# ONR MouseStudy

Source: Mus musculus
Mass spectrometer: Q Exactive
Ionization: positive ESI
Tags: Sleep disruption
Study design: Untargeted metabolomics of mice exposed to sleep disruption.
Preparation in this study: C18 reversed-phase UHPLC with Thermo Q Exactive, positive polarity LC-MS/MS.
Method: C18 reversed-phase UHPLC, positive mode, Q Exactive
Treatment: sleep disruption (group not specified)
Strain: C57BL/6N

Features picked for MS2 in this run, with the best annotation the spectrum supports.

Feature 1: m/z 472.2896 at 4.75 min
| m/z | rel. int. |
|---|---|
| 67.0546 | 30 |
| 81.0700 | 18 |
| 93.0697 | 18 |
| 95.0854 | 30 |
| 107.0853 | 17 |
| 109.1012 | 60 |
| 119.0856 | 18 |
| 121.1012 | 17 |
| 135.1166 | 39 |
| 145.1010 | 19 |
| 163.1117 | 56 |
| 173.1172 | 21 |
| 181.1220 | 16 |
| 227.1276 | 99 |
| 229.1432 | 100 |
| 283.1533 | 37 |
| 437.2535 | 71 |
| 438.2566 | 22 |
Ion C24H42NO8+, likely [M+NH4]+ of C24H38O8; structure open.
Fragment ions: m/z 437.2535 C24H37O7+ (loss of H2O + NH3) | m/z 283.1533 C15H23O5+ | m/z 229.1432 C12H21O4+ | m/z 227.1276 C12H19O4+ | m/z 181.1220 C11H17O2+ | m/z 173.1172 C9H17O3+ | m/z 163.1117 C11H15O+ | m/z 145.1010 C11H13+ | m/z 135.1166 C10H15+ | m/z 121.1012 C9H13+ | m/z 119.0856 C9H11+ | m/z 109.1012 C8H13+ | m/z 107.0853 C8H11+ | m/z 95.0854 C7H11+ | m/z 93.0697 C7H9+ | m/z 81.0700 C6H9+ | m/z 67.0546 C5H7+

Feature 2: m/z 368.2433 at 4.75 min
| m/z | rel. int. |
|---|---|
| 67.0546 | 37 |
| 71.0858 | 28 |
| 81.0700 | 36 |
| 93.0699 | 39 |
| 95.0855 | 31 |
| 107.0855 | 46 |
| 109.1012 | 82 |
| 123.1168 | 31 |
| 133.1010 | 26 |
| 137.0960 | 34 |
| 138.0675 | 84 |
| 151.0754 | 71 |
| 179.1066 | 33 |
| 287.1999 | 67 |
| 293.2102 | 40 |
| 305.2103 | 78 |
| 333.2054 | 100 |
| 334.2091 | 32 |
Ion C20H34NO5+, likely [M+NH4]+ of C20H30O5; structure open.
Fragment ions: m/z 333.2054 C20H29O4+ (loss of H2O + NH3) | m/z 305.2103 C19H29O3+ (loss of CH5NO2) | m/z 293.2102 C18H29O3+ (loss of C2H5NO2) | m/z 287.1999 C19H27O2+ (loss of CH7NO3) | m/z 179.1066 C11H15O2+ | m/z 151.0754 C9H11O2+ | m/z 138.0675 C8H10O2+• | m/z 137.0960 C9H13O+ | m/z 133.1010 C10H13+ | m/z 123.1168 C9H15+ | m/z 109.1012 C8H13+ | m/z 107.0855 C8H11+ | m/z 95.0855 C7H11+ | m/z 93.0699 C7H9+ | m/z 81.0700 C6H9+ | m/z 71.0858 C5H11+ | m/z 67.0546 C5H7+

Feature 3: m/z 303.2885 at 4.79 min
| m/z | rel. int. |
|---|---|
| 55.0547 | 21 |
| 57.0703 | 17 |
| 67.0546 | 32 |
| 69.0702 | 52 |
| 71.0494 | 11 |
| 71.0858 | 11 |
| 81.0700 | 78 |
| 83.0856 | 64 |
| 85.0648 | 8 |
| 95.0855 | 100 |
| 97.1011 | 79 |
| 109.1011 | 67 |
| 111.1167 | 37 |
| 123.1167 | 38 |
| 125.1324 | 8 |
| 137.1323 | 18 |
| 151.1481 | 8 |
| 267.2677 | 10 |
Level 3: related to the [M+H-H2O]+ ion of 9,10-Dihydroxystearic acid, CCCCCCCCC(O)C(O)CCCCCCCC(=O)O, with +H4 (+4.0313 Da). Ion formula C18H39O3+. Most simply four more hydrogens, position undetermined. The scaffold is a hypothesis.
Fragment ions: m/z 267.2677 C18H35O+ (loss of 2 H2O) | m/z 151.1481 C11H19+ | m/z 137.1323 C10H17+ | m/z 123.1167 C9H15+ | m/z 111.1167 C8H15+ | m/z 109.1011 C8H13+ | m/z 97.1011 C7H13+ | m/z 95.0855 C7H11+ | m/z 83.0856 C6H11+ | m/z 81.0700 C6H9+ | m/z 71.0858 C5H11+ | m/z 69.0702 C5H9+ | m/z 67.0546 C5H7+ | m/z 57.0703 C4H9+ | m/z 55.0547 C4H7+

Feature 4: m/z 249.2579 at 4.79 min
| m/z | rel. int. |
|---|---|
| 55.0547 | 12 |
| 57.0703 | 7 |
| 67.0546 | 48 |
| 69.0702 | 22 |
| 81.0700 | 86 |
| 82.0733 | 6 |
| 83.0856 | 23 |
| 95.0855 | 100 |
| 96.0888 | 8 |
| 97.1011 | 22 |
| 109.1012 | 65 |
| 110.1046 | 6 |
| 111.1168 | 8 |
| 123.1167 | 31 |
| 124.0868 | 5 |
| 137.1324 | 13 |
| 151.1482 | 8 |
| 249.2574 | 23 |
The ion is C18H33+.
Fragment ions: m/z 249.2574 C18H33+ precursor | m/z 151.1482 C11H19+ (loss of C7H14) | m/z 137.1324 C10H17+ | m/z 123.1167 C9H15+ | m/z 111.1168 C8H15+ | m/z 109.1012 C8H13+ | m/z 97.1011 C7H13+ | m/z 95.0855 C7H11+ | m/z 83.0856 C6H11+ | m/z 81.0700 C6H9+ | m/z 69.0702 C5H9+ | m/z 67.0546 C5H7+ | m/z 57.0703 C4H9+ | m/z 55.0547 C4H7+

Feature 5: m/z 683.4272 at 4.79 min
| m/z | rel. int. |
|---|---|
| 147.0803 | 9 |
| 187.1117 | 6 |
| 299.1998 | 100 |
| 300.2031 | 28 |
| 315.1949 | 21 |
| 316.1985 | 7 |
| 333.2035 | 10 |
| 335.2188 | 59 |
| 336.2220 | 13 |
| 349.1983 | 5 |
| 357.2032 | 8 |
Unknown.

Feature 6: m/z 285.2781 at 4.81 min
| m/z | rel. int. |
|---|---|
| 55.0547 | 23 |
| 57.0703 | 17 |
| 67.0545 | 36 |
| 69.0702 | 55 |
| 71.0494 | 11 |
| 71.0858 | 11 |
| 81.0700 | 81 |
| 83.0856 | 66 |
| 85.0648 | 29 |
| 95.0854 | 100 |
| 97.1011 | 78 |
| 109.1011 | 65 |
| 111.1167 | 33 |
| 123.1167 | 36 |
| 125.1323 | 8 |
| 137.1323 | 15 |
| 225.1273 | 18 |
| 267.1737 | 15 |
The ion is C18H37O2+. Likely class: Fatty Acyls.
Fragment ions: m/z 137.1323 C10H17+ | m/z 125.1323 C9H17+ | m/z 123.1167 C9H15+ | m/z 111.1167 C8H15+ | m/z 109.1011 C8H13+ | m/z 97.1011 C7H13+ | m/z 95.0854 C7H11+ | m/z 85.0648 C5H9O+ | m/z 83.0856 C6H11+ | m/z 81.0700 C6H9+ | m/z 71.0858 C5H11+ | m/z 71.0494 C4H7O+ | m/z 69.0702 C5H9+ | m/z 67.0545 C5H7+ | m/z 57.0703 C4H9+ | m/z 55.0547 C4H7+

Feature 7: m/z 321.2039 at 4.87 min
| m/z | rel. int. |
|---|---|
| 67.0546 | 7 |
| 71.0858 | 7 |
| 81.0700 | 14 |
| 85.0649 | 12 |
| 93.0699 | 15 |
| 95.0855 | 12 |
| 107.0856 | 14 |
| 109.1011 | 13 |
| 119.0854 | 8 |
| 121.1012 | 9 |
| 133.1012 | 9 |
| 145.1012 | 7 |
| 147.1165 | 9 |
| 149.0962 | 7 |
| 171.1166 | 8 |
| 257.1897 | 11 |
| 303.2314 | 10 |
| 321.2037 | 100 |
Level 3: related to the [M+H-2H2O]+ ion of a known compound, CC1CCC2(CO)C(C(=O)O)=CCCC2C1(C)CCC(CO)CCO, with +O -CH2 (+1.9793 Da). Ion formula C19H29O4+. The formula is firmer than the structure.
Fragment ions: m/z 321.2037 C19H29O4+ precursor | m/z 257.1897 C18H25O+ (loss of CH2O2 + H2O) | m/z 171.1166 C13H15+ | m/z 149.0962 C10H13O+ | m/z 147.1165 C11H15+ | m/z 145.1012 C11H13+ | m/z 133.1012 C10H13+ | m/z 121.1012 C9H13+ | m/z 119.0854 C9H11+ | m/z 109.1011 C8H13+ | m/z 107.0856 C8H11+ | m/z 95.0855 C7H11+ | m/z 93.0699 C7H9+ | m/z 85.0649 C5H9O+ | m/z 81.0700 C6H9+ | m/z 67.0546 C5H7+

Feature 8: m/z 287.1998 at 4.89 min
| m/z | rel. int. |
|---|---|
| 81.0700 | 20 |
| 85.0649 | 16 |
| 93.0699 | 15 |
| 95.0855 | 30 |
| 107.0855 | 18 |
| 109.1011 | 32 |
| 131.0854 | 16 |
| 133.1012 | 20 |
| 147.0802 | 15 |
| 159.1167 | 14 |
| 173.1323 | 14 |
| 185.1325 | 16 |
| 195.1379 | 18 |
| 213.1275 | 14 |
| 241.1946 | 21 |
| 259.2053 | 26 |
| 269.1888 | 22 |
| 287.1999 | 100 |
The ion is C19H27O2+.
Fragment ions: m/z 287.1999 C19H27O2+ precursor | m/z 269.1888 C19H25O+ (loss of H2O) | m/z 259.2053 C18H27O+ (loss of CO) | m/z 241.1946 C18H25+ (loss of CH2O2) | m/z 213.1275 C15H17O+ (loss of C4H10O) | m/z 195.1379 C12H19O2+ (loss of C7H8) | m/z 185.1325 C14H17+ | m/z 173.1323 C13H17+ | m/z 159.1167 C12H15+ | m/z 147.0802 C10H11O+ | m/z 133.1012 C10H13+ | m/z 131.0854 C10H11+ | m/z 109.1011 C8H13+ | m/z 107.0855 C8H11+ | m/z 95.0855 C7H11+ | m/z 93.0699 C7H9+ | m/z 85.0649 C5H9O+ | m/z 81.0700 C6H9+

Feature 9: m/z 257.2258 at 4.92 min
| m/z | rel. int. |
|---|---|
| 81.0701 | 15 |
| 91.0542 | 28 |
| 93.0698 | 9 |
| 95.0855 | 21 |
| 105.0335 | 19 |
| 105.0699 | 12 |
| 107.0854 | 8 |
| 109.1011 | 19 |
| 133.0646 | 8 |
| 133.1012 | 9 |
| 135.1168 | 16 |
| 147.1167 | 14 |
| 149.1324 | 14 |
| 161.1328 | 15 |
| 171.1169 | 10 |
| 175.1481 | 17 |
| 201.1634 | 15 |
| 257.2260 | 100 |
The ion is C19H29+.
Chance of each structure: Androstane-3,17-diol, CC12CCC3C(CCC4CC(O)CCC43C)C1CCC2O as [M+H-2H2O]+: 16% | CC12CCCC1C1CC=C3CC(O)CCC3(C)C1CC2 as [M+H-H2O]+: 9% | CC12CCCC=C1CCC1C2CCC2(C)C(O)CCC12 as [M+H-H2O]+: 9% | not listed: 66%
Fragment ions: m/z 257.2260 C19H29+ precursor | m/z 201.1634 C15H21+ (loss of C4H8) | m/z 175.1481 C13H19+ (loss of C6H10) | m/z 171.1169 C13H15+ (loss of C6H14) | m/z 161.1328 C12H17+ (loss of C7H12) | m/z 149.1324 C11H17+ | m/z 147.1167 C11H15+ | m/z 135.1168 C10H15+ | m/z 133.1012 C10H13+ | m/z 109.1011 C8H13+ | m/z 107.0854 C8H11+ | m/z 105.0699 C8H9+ | m/z 95.0855 C7H11+ | m/z 93.0698 C7H9+ | m/z 91.0542 C7H7+ | m/z 81.0701 C6H9+

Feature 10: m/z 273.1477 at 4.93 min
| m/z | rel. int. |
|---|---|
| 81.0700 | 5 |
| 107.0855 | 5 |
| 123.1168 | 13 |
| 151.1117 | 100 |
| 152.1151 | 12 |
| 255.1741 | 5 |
Ion C17H21O3+, likely [M+H]+ of C17H20O3; structure open.
Chance of each structure for C17H20O3 [M+H]+: (4,7,7-trimethyl-5-oxo-2-bicyclo[2.2.1]heptanyl) benzoate, CC12CC(OC(=O)c3ccccc3)C(CC1=O)C2(C)C: 7% | CC12CCC(C(OC(=O)c3ccccc3)C1=O)C2(C)C (in silico): 6% | CC12CCC(CC1=O)C2(C)COC(=O)c1ccccc1: 5% | CC1(C)C2CCC1(COC(=O)c1ccccc1)C(=O)C2: 5% | not listed: 77%
Fragment ions: m/z 151.1117 C10H15O+ | m/z 123.1168 C9H15+ | m/z 107.0855 C8H11+ | m/z 81.0700 C6H9+

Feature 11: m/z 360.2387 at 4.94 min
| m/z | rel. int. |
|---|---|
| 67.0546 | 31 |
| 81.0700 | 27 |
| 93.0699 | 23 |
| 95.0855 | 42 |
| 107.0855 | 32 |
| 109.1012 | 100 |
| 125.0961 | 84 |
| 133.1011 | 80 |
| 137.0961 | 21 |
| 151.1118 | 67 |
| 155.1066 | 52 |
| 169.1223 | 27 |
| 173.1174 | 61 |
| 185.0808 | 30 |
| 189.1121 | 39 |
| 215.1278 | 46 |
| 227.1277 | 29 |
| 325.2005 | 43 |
The ion is C18H34NO6+.
Fragment ions: m/z 325.2005 C18H29O5+ (loss of H2O + NH3) | m/z 227.1277 C12H19O4+ | m/z 215.1278 C11H19O4+ | m/z 189.1121 C9H17O4+ | m/z 185.0808 C9H13O4+ | m/z 173.1174 C9H17O3+ | m/z 169.1223 C10H17O2+ | m/z 155.1066 C9H15O2+ | m/z 151.1118 C10H15O+ | m/z 137.0961 C9H13O+ | m/z 133.1011 C10H13+ | m/z 125.0961 C8H13O+ | m/z 109.1012 C8H13+ | m/z 107.0855 C8H11+ | m/z 95.0855 C7H11+ | m/z 93.0699 C7H9+ | m/z 81.0700 C6H9+ | m/z 67.0546 C5H7+

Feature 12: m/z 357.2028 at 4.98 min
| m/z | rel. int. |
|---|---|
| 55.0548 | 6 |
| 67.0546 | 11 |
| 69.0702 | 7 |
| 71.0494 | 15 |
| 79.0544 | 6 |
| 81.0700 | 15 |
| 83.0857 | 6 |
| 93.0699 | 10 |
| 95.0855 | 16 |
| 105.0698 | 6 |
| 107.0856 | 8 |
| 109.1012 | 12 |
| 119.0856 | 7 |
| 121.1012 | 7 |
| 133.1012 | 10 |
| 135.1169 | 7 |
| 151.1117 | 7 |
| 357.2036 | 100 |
Ion C20H30NaO4+, likely [M+Na]+ of C20H30O4; structure open.
Fragment ions: m/z 357.2036 C20H30NaO4+ precursor | m/z 151.1117 C10H15O+ | m/z 135.1169 C10H15+ | m/z 133.1012 C10H13+ | m/z 121.1012 C9H13+ | m/z 119.0856 C9H11+ | m/z 109.1012 C8H13+ | m/z 107.0856 C8H11+ | m/z 105.0698 C8H9+ | m/z 95.0855 C7H11+ | m/z 93.0699 C7H9+ | m/z 83.0857 C6H11+ | m/z 81.0700 C6H9+ | m/z 79.0544 C6H7+ | m/z 71.0494 C4H7O+ | m/z 69.0702 C5H9+ | m/z 67.0546 C5H7+ | m/z 55.0548 C4H7+

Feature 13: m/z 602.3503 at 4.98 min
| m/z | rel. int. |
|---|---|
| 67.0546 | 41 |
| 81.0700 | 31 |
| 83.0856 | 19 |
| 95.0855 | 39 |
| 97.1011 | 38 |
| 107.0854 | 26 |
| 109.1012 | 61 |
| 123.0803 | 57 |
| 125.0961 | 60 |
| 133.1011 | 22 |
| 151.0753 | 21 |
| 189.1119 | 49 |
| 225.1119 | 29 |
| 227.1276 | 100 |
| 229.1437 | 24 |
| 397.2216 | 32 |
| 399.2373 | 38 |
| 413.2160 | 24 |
Ion C30H52NO11+, likely [M+NH4]+ of C30H48O11; structure open.
Fragment ions: m/z 413.2160 C21H33O8+ | m/z 399.2373 C21H35O7+ | m/z 397.2216 C21H33O7+ | m/z 229.1437 C12H21O4+ | m/z 227.1276 C12H19O4+ | m/z 225.1119 C12H17O4+ | m/z 189.1119 C9H17O4+ | m/z 151.0753 C9H11O2+ | m/z 133.1011 C10H13+ | m/z 125.0961 C8H13O+ | m/z 123.0803 C8H11O+ | m/z 109.1012 C8H13+ | m/z 107.0854 C8H11+ | m/z 97.1011 C7H13+ | m/z 95.0855 C7H11+ | m/z 83.0856 C6H11+ | m/z 81.0700 C6H9+ | m/z 67.0546 C5H7+

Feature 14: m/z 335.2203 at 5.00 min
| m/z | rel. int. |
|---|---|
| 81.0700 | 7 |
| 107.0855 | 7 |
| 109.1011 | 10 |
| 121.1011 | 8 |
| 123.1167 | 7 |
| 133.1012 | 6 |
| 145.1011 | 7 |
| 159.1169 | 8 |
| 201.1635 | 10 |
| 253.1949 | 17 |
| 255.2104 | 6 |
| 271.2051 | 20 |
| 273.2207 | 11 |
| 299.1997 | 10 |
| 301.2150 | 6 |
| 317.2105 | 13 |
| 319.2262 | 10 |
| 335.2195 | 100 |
The ion is C20H31O4+. Likely class: Prenol lipids.
Fragment ions: m/z 335.2195 C20H31O4+ precursor | m/z 317.2105 C20H29O3+ (loss of H2O) | m/z 299.1997 C20H27O2+ (loss of 2 H2O) | m/z 273.2207 C19H29O+ (loss of CH2O3) | m/z 271.2051 C19H27O+ (loss of CH2O2 + H2O) | m/z 255.2104 C19H27+ (loss of CH4O4) | m/z 253.1949 C19H25+ (loss of CH6O4) | m/z 201.1635 C15H21+ | m/z 159.1169 C12H15+ | m/z 145.1011 C11H13+ | m/z 133.1012 C10H13+ | m/z 123.1167 C9H15+ | m/z 121.1011 C9H13+ | m/z 109.1011 C8H13+ | m/z 107.0855 C8H11+ | m/z 81.0700 C6H9+

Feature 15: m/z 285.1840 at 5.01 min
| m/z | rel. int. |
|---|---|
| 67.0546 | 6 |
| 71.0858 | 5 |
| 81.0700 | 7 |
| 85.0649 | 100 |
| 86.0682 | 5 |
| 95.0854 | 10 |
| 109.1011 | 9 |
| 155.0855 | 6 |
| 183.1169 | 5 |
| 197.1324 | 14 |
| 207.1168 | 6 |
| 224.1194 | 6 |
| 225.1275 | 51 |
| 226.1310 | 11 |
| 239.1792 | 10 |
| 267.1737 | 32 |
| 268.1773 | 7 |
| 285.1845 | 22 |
The ion is C19H25O2+.
Fragment ions: m/z 285.1845 C19H25O2+ precursor | m/z 267.1737 C19H23O+ (loss of H2O) | m/z 239.1792 C18H23+ (loss of CH2O2) | m/z 225.1275 C16H17O+ (loss of C3H8O) | m/z 207.1168 C16H15+ (loss of C3H10O2) | m/z 197.1324 C15H17+ (loss of C4H8O2) | m/z 183.1169 C14H15+ | m/z 155.0855 C12H11+ | m/z 109.1011 C8H13+ | m/z 95.0854 C7H11+ | m/z 85.0649 C5H9O+ | m/z 81.0700 C6H9+ | m/z 71.0858 C5H11+ | m/z 67.0546 C5H7+

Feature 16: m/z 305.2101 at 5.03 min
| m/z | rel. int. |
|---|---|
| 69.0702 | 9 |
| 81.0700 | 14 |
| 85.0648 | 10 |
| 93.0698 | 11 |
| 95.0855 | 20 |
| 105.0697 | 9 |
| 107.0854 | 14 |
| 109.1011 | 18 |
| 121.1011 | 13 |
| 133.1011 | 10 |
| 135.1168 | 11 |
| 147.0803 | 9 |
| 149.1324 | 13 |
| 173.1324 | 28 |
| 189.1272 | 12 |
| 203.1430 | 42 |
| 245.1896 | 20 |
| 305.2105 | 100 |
The ion is C19H29O3+.
Fragment ions: m/z 305.2105 C19H29O3+ precursor | m/z 245.1896 C17H25O+ (loss of C2H4O2) | m/z 203.1430 C14H19O+ | m/z 189.1272 C13H17O+ | m/z 173.1324 C13H17+ | m/z 149.1324 C11H17+ | m/z 147.0803 C10H11O+ | m/z 135.1168 C10H15+ | m/z 133.1011 C10H13+ | m/z 121.1011 C9H13+ | m/z 109.1011 C8H13+ | m/z 107.0854 C8H11+ | m/z 105.0697 C8H9+ | m/z 95.0855 C7H11+ | m/z 93.0698 C7H9+ | m/z 85.0648 C5H9O+ | m/z 81.0700 C6H9+ | m/z 69.0702 C5H9+

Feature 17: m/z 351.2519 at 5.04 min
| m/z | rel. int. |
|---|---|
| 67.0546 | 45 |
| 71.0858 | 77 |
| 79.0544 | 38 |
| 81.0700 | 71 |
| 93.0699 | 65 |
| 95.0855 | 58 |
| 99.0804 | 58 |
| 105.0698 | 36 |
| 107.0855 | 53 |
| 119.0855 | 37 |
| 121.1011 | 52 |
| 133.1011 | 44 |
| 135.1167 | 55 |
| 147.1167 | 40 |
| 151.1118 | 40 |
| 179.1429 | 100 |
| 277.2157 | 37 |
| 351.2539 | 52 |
The ion is C21H35O4+.
Fragment ions: m/z 351.2539 C21H35O4+ precursor | m/z 277.2157 C18H29O2+ (loss of C3H6O2) | m/z 179.1429 C12H19O+ | m/z 151.1118 C10H15O+ | m/z 147.1167 C11H15+ | m/z 135.1167 C10H15+ | m/z 133.1011 C10H13+ | m/z 121.1011 C9H13+ | m/z 119.0855 C9H11+ | m/z 107.0855 C8H11+ | m/z 105.0698 C8H9+ | m/z 99.0804 C6H11O+ | m/z 95.0855 C7H11+ | m/z 93.0699 C7H9+ | m/z 81.0700 C6H9+ | m/z 79.0544 C6H7+ | m/z 71.0858 C5H11+ | m/z 67.0546 C5H7+

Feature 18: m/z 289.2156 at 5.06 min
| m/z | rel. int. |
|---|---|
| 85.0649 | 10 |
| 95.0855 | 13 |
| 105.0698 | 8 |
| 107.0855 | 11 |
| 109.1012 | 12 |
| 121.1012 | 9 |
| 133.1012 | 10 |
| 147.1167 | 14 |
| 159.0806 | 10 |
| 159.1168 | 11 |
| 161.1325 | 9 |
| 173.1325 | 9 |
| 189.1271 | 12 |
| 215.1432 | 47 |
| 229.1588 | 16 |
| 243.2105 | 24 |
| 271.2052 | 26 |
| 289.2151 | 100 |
The ion is C19H29O2+.
Fragment ions: m/z 289.2151 C19H29O2+ precursor | m/z 271.2052 C19H27O+ (loss of H2O) | m/z 243.2105 C18H27+ (loss of CH2O2) | m/z 229.1588 C16H21O+ (loss of C3H8O) | m/z 215.1432 C15H19O+ (loss of C4H10O) | m/z 189.1271 C13H17O+ | m/z 173.1325 C13H17+ | m/z 161.1325 C12H17+ | m/z 159.1168 C12H15+ | m/z 159.0806 C11H11O+ | m/z 147.1167 C11H15+ | m/z 133.1012 C10H13+ | m/z 121.1012 C9H13+ | m/z 109.1012 C8H13+ | m/z 107.0855 C8H11+ | m/z 105.0698 C8H9+ | m/z 95.0855 C7H11+ | m/z 85.0649 C5H9O+

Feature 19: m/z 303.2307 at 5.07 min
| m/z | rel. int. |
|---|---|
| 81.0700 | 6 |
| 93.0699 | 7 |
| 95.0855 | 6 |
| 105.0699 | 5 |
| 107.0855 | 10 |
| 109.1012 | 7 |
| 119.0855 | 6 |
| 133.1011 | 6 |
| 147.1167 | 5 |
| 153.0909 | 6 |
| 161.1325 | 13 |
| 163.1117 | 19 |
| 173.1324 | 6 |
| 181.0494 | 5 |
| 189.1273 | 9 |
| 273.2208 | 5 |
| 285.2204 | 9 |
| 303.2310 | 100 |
The ion is C20H31O2+.
Fragment ions: m/z 303.2310 C20H31O2+ precursor | m/z 285.2204 C20H29O+ (loss of H2O) | m/z 273.2208 C19H29O+ (loss of CH2O) | m/z 189.1273 C13H17O+ | m/z 173.1324 C13H17+ | m/z 163.1117 C11H15O+ | m/z 161.1325 C12H17+ | m/z 153.0909 C9H13O2+ | m/z 147.1167 C11H15+ | m/z 133.1011 C10H13+ | m/z 119.0855 C9H11+ | m/z 109.1012 C8H13+ | m/z 107.0855 C8H11+ | m/z 105.0699 C8H9+ | m/z 95.0855 C7H11+ | m/z 93.0699 C7H9+ | m/z 81.0700 C6H9+

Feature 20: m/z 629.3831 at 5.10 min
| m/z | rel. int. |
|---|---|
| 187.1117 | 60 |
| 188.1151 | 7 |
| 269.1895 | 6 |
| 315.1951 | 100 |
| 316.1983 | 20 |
The ion is C40H53O6+. Likely class: Prenol lipids.
Fragment ions: m/z 315.1951 C20H27O3+ | m/z 269.1895 C19H25O+ | m/z 187.1117 C13H15O+
